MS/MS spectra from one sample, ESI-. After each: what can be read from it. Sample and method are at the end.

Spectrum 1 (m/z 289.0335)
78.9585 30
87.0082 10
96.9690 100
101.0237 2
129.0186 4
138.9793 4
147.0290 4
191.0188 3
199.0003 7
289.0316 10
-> The ion is C7H14O10P-. Estimated probability 1.00. Retention 57 s. Collision energy 35.
Annotated peaks: 289.0316: precursor; 199.0003: C4H8O7P- (C3H6O3 lost); 147.0290: C5H7O5-; 96.9690: H2O4P-; 87.0082: C3H3O3-; 78.9585: O3P-

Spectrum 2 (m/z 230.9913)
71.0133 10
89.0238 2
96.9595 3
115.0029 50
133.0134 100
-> Likely formula C4H9O9P ([M-H]-, ion C4H8O9P-). Estimated probability 0.86. Retention 67 s. Collision energy 35.
Annotated peaks: 133.0134: C4H5O5- (H3PO4 lost); 115.0029: C4H3O4-; 71.0133: C3H3O2-

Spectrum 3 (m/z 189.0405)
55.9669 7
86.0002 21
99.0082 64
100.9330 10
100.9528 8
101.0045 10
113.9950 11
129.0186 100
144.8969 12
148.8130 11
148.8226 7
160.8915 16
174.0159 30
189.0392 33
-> The ion is C7H9O6-. Estimated probability 0.99. Retention 143 s. Collision energy 35.
Annotated peaks: 189.0392: precursor; 174.0159: C6H6O6-•; 129.0186: C5H5O4- (C2H4O2 lost); 113.9950: C4H2O4-•; 99.0082: C4H3O3- (C3H6O3 lost)

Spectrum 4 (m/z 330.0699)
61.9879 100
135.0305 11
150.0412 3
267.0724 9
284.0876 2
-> Precursor ion composition C10H12N5O8-; no structure assigned. Retention 238 s. Collision energy 35.
Annotated peaks: 135.0305: C5H3N4O-

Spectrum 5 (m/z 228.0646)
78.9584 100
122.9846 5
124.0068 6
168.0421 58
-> The ion is C6H15NO6P-. Estimated probability 1.00. Retention 42 s. Collision energy 35.
Annotated peaks: 168.0421: C4H11NO4P- (C2H4O2 lost); 122.9846: C2H4O4P-; 78.9584: O3P-

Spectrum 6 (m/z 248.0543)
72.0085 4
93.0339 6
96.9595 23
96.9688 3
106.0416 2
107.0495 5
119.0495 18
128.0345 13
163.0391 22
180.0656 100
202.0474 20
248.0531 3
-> The ion is C10H11NNaO5-. This ion alone may not settle the call. Estimated probability 0.98. Retention 121 s. Collision energy 35.
Annotated peaks: 248.0531: precursor; 202.0474: C9H9NNaO3- (CH2O2 lost); 180.0656: C9H10NO3- (CHNaO2 lost); 163.0391: C9H7O3- (CH4NNaO2 lost); 128.0345: C5H6NO3-; 119.0495: C8H7O-; 107.0495: C7H7O-; 93.0339: C6H5O-; 72.0085: C2H2NO2-

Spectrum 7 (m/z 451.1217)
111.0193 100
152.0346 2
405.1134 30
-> The ion is C16H23N2O13-. Likely class: Pyrimidine nucleosides. Estimated probability 0.99. Retention 239 s. Collision energy 35.
Annotated peaks: 405.1134: C15H21N2O11- (CH2O2 lost); 111.0193: C4H3N2O2-

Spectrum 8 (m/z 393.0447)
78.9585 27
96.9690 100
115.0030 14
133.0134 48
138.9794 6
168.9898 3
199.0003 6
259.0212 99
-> The ion is C10H18O14P-. Estimated probability 0.97. Retention 63 s. Collision energy 35.
Annotated peaks: 259.0212: C6H12O9P-; 199.0003: C4H8O7P-; 138.9794: C2H4O5P-; 133.0134: C4H5O5-; 115.0030: C4H3O4-; 96.9690: H2O4P-; 78.9585: O3P-

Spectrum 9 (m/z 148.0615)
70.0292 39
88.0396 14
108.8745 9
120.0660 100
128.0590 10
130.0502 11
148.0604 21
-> Tentative composition C5H10NO4-. Estimated probability 0.78. Retention 4 s. Collision energy 35.
Annotated peaks: 148.0604: precursor; 130.0502: C5H8NO3- (H2O lost); 120.0660: C4H10NO3- (CO lost); 88.0396: C3H6NO2- (C2H4O2 lost); 70.0292: C3H4NO- (C2H6O3 lost)

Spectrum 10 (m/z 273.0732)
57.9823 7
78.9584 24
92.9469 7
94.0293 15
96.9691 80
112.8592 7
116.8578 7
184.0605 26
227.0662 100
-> The ion is C10H13N2O7-. Likely class: Pyrimidine nucleosides. Estimated probability 0.99. Retention 207 s. Collision energy 35.
Annotated peaks: 227.0662: C9H11N2O5- (CH2O2 lost); 184.0605: C8H10NO4- (C2H3NO3 lost); 94.0293: C5H4NO-

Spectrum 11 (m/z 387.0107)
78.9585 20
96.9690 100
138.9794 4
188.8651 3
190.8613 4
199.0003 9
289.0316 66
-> The ion is C7H17O14P2-. This ion alone may not settle the call. Estimated probability 0.93. Retention 69 s. Collision energy 35.
Annotated peaks: 289.0316: C7H14O10P- (H3PO4 lost); 199.0003: C4H8O7P-; 138.9794: C2H4O5P-; 96.9690: H2O4P-; 78.9585: O3P-

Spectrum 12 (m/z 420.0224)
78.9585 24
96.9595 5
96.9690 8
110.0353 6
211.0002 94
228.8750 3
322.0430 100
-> Level 4: C9H17N3O12P2 | [M-H]-. Retention 71 s. Collision energy 35.
Annotated peaks: 322.0430: C9H13N3O8P- (H3PO4 lost); 211.0002: C5H8O7P-; 110.0353: C4H4N3O-; 96.9690: H2O4P-; 78.9585: O3P-

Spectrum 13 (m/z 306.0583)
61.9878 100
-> Level 4: C9H12N3O9-. Retention 142 s. Collision energy 35.

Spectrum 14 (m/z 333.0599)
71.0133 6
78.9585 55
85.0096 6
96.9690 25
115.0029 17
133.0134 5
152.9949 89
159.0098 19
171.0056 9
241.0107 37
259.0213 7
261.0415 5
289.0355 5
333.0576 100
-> Likely formula C9H19O11P ([M-H]-, ion C9H18O11P-). Estimated probability 0.99. Retention 65 s. Collision energy 35.
Chance of each structure for C9H19O11P [M-H]-: Glycerylphosphoinositol, O=P(O)(OCC(O)CO)OC1C(O)C(O)C(O)C(O)C1O 33%; O=P(O)(OC(CO)CO)OC1C(O)C(O)C(O)C(O)C1O (in silico) 5%; none of these 62%
Annotated peaks: 333.0576: precursor; 259.0213: C6H12O9P- (C3H6O2 lost); 241.0107: C6H10O8P- (C3H8O3 lost); 171.0056: C3H8O6P-; 152.9949: C3H6O5P-; 133.0134: C4H5O5-; 115.0029: C4H3O4-; 96.9690: H2O4P-; 78.9585: O3P-; 71.0133: C3H3O2-

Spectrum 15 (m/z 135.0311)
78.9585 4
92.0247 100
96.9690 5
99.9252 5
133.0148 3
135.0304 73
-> The ion is C5H3N4O-. Estimated probability 0.92. Retention 94 s. Collision energy 35.
Annotated peaks: 135.0304: precursor; 92.0247: C4H2N3- (HNCO lost)

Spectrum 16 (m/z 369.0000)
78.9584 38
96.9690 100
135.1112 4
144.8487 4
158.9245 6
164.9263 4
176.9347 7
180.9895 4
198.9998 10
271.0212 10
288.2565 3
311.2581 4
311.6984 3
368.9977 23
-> Likely formula C7H16O13P2 ([M-H]-, ion C7H15O13P2-). Estimated probability 0.98. Retention 18 s. Collision energy 35.
Chance of each structure for C7H16O13P2 [M-H]-: sedoheptulose 1,7-bisphosphate, O=C(COP(=O)(O)O)C(O)C(O)C(O)C(O)COP(=O)(O)O 15%; O=P(O)(O)OCC1OC(O)(COP(=O)(O)O)C(O)C(O)C1O (in silico) 9%; O=C(CO)C(O)C(O)C(O)C(O)COP(=O)(O)OP(=O)(O)O 6%; glycero-manno-heptose 1,7-bisphosphate, O=P(O)(O)OCC(O)C1OC(OP(=O)(O)O)C(O)C(O)C1O 4%; none of these 66%
Annotated peaks: 368.9977: precursor; 271.0212: C7H12O9P- (H3PO4 lost); 198.9998: C4H8O7P-; 180.9895: C4H6O6P-; 96.9690: H2O4P-; 78.9584: O3P-

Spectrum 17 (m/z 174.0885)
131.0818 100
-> Likely formula C6H13N3O3 ([M-H]-, ion C6H12N3O3-). Estimated probability 0.98. Retention 49 s. Collision energy 35.
Chance of each structure for C6H13N3O3 [M-H]-: Citrulline, NC(=O)NCCCC(N)C(=O)O 34%; none of these 66%
Annotated peaks: 131.0818: C5H11N2O2- (HNCO lost)

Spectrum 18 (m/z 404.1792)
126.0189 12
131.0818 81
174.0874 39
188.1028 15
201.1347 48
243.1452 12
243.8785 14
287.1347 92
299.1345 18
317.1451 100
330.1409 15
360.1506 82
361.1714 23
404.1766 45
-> The ion is C15H26N5O8-. Estimated probability 1.00. Retention 179 s. Collision energy 35.
Annotated peaks: 404.1766: precursor; 361.1714: C14H25N4O7- (HNCO lost); 360.1506: C13H22N5O7- (C2H4O lost); 330.1409: C12H20N5O6- (C3H6O2 lost); 317.1451: C12H21N4O6- (C3H5NO2 lost); 299.1345: C12H19N4O5-; 287.1347: C11H19N4O5-; 243.1452: C10H19N4O3-; 201.1347: C8H17N4O2-; 188.1028: C7H14N3O3-; 174.0874: C6H12N3O3-; 131.0818: C5H11N2O2-; 126.0189: C5H4NO3-

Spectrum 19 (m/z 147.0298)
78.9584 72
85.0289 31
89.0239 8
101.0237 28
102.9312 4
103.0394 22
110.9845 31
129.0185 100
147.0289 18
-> The ion is C5H7O5-. Estimated probability 1.00. Retention 85 s. Collision energy 35.
Annotated peaks: 147.0289: precursor; 129.0185: C5H5O4- (H2O lost); 103.0394: C4H7O3- (CO2 lost); 101.0237: C4H5O3- (CH2O2 lost); 89.0239: C3H5O3- (C2H2O2 lost); 85.0289: C4H5O2- (CH2O3 lost)

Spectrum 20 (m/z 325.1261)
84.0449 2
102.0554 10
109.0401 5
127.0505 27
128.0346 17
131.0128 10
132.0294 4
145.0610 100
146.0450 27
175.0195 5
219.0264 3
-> Formula only (level 4): ion C11H21N2O9-; adduct uncertain. Retention 43 s. Collision energy 35.
Annotated peaks: 146.0450: C5H8NO4-; 145.0610: C5H9N2O3-; 132.0294: C4H6NO4-; 128.0346: C5H6NO3-; 127.0505: C5H7N2O2-; 109.0401: C5H5N2O-; 102.0554: C4H8NO2-

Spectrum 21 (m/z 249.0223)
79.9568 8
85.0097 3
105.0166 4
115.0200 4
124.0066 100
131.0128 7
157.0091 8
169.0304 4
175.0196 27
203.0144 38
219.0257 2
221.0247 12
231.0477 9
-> The ion is C4H13N2O6S2-. This ion alone may not settle the call. Estimated probability 0.98. Retention 44 s. Collision energy 35.
Annotated peaks: 124.0066: C2H6NO3S-

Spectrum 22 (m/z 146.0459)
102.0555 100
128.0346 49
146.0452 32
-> Best structure, with high confidence: glutamic acid, NC(CCC(=O)O)C(=O)O (C5H9NO4, [M-H]-). Estimated probability 0.96. Retention 42 s. Collision energy 35.
Chance of each structure for C5H9NO4 [M-H]-: glutamic acid, NC(CCC(=O)O)C(=O)O 96%; none of these 4%
Annotated peaks: 146.0452: precursor; 128.0346: C5H6NO3- (H2O lost); 102.0555: C4H8NO2- (CO2 lost)

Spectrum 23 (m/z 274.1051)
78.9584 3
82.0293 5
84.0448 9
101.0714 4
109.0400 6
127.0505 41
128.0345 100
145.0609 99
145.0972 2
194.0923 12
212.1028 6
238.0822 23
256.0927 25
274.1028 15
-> The ion is C10H16N3O6-. Likely class: Carboxylic acids and derivatives. Estimated probability 1.00. Retention 51 s. Collision energy 35.
Annotated peaks: 274.1028: precursor; 256.0927: C10H14N3O5- (H2O lost); 238.0822: C10H12N3O4- (2 H2O lost); 212.1028: C9H14N3O3- (CH2O3 lost); 194.0923: C9H12N3O2- (CH4O4 lost); 145.0609: C5H9N2O3-; 128.0345: C5H6NO3-; 127.0505: C5H7N2O2-; 109.0400: C5H5N2O-; 101.0714: C4H9N2O-; 84.0448: C4H6NO-; 82.0293: C4H4NO-

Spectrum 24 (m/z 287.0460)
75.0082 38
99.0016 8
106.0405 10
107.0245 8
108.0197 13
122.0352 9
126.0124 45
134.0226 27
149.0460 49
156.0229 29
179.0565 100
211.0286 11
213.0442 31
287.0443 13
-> The ion is C9H11N4O5S-. Estimated probability 0.99. Retention 224 s. Collision energy 35.
Annotated peaks: 287.0443: precursor; 213.0442: C7H9N4O2S- (C2H2O3 lost); 211.0286: C7H7N4O2S- (C2H4O3 lost); 179.0565: C7H7N4O2-; 156.0229: C5H6N3OS-; 149.0460: C6H5N4O-; 126.0124: C4H4N3S-; 122.0352: C5H4N3O-; 108.0197: C4H2N3O-; 107.0245: C5H3N2O-; 106.0405: C5H4N3-; 99.0016: C3H3N2S-; 75.0082: C2H3O3-

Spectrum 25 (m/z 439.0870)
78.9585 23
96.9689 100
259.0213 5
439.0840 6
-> Likely formula C12H25O15P ([M-H]-, ion C12H24O15P-). Estimated probability 0.98. Retention 50 s. Collision energy 35.
Annotated peaks: 439.0840: precursor; 259.0213: C6H12O9P-; 96.9689: H2O4P-; 78.9585: O3P-

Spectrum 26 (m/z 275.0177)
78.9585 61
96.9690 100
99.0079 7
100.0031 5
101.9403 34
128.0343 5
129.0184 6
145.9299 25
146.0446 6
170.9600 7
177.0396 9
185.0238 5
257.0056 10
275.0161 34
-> The ion is C6H12O10P-. Estimated probability 1.00. Retention 133 s. Collision energy 35.
Annotated peaks: 275.0161: precursor; 257.0056: C6H10O9P- (H2O lost); 177.0396: C6H9O6- (H3PO4 lost); 129.0184: C5H5O4-; 99.0079: C4H3O3-; 96.9690: H2O4P-; 78.9585: O3P-

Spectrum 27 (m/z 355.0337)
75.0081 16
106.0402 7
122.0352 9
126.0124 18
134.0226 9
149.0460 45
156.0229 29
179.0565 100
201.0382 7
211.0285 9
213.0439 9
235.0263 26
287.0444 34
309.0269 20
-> The ion is C10H12N4NaO7S-. This ion alone may not settle the call. Estimated probability 0.93. Retention 225 s. Collision energy 35.
Annotated peaks: 309.0269: C9H10N4NaO5S- (CH2O2 lost); 287.0444: C9H11N4O5S- (CHNaO2 lost); 213.0439: C7H9N4O2S-; 201.0382: C7H6N4NaO2-; 179.0565: C7H7N4O2-; 156.0229: C5H6N3OS-; 149.0460: C6H5N4O-; 126.0124: C4H4N3S-; 122.0352: C5H4N3O-; 106.0402: C5H4N3-; 75.0081: C2H3O3-

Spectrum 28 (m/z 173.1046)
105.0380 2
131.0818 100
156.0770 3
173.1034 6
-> The ion is C6H13N4O2-. Likely class: Carboxylic acids and derivatives. Estimated probability 1.00. Retention 38 s. Collision energy 35.
Annotated peaks: 173.1034: precursor; 131.0818: C5H11N2O2- (CH2N2 lost)

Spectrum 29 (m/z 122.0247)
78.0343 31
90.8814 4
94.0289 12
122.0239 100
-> Likely formula C6H5NO2 ([M-H]-, ion C6H4NO2-). Estimated probability 0.97. Retention 81 s. Collision energy 35.
Chance of each structure for C6H5NO2 [M-H]-: Isonicotinic acid, O=C(O)c1ccncc1 27%; nicotinic acid, O=C(O)c1cccnc1 5%; cyano penta-2,4-dienoate, C=CC=CC(=O)OC#N 4%; none of these 64%
Annotated peaks: 122.0239: precursor; 94.0289: C5H4NO- (CO lost); 78.0343: C5H4N- (CO2 lost)

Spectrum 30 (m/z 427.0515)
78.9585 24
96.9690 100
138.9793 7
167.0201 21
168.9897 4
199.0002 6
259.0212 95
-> Formula only (level 4): C11H17N4O12P, [M-H]-. Retention 86 s. Collision energy 35.
Annotated peaks: 259.0212: C6H12O9P-; 199.0002: C4H8O7P-; 168.9897: C3H6O6P-; 167.0201: C5H3N4O3-; 138.9793: C2H4O5P-; 96.9690: H2O4P-; 78.9585: O3P-

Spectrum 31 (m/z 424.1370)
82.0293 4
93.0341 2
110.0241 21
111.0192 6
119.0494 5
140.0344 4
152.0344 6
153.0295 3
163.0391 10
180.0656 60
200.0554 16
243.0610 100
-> Formula C18H23N3O9 ([M-H]-), rings plus double bonds: 9. No structure assigned. Retention 125 s. Collision energy 35.
Annotated peaks: 243.0610: C9H11N2O6-; 200.0554: C8H10NO5-; 180.0656: C9H10NO3-; 163.0391: C9H7O3-; 152.0344: C7H6NO3-; 140.0344: C6H6NO3-; 119.0494: C8H7O-; 111.0192: C4H3N2O2-; 110.0241: C5H4NO2-

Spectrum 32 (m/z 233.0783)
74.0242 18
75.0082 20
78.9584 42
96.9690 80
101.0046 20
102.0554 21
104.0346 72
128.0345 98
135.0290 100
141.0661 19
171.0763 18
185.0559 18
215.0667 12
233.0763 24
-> The ion is C8H13N2O6-. Likely class: Carboxylic acids and derivatives. Estimated probability 1.00. Retention 49 s. Collision energy 35.
Annotated peaks: 233.0763: precursor; 215.0667: C8H11N2O5- (H2O lost); 185.0559: C7H9N2O4- (CH4O2 lost); 171.0763: C7H11N2O3- (CH2O3 lost); 141.0661: C6H9N2O2- (C2H4O4 lost); 135.0290: C4H7O5- (C4H6N2O lost); 128.0345: C5H6NO3-; 104.0346: C3H6NO3-; 102.0554: C4H8NO2-; 75.0082: C2H3O3-; 74.0242: C2H4NO2-

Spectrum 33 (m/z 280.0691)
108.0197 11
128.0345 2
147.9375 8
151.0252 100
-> Likely formula C10H11N5O5 ([M-H]-, ion C10H10N5O5-). Estimated probability 0.99. Retention 118 s. Collision energy 35.
Annotated peaks: 151.0252: C5H3N4O2-; 108.0197: C4H2N3O-

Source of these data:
Species: Homo sapiens
Instrument: Thermo Fusion Tribrid Orbitrap
Sample metadata: treatment: before FMT-AID; clinical group: ulcerative colitis; material: colon biopsy; chromatography: Reversed phase; ACQUITY UPLC CSH C18 (100 x 1 mm, 1.7 um); factor: Pre-FMT
Project: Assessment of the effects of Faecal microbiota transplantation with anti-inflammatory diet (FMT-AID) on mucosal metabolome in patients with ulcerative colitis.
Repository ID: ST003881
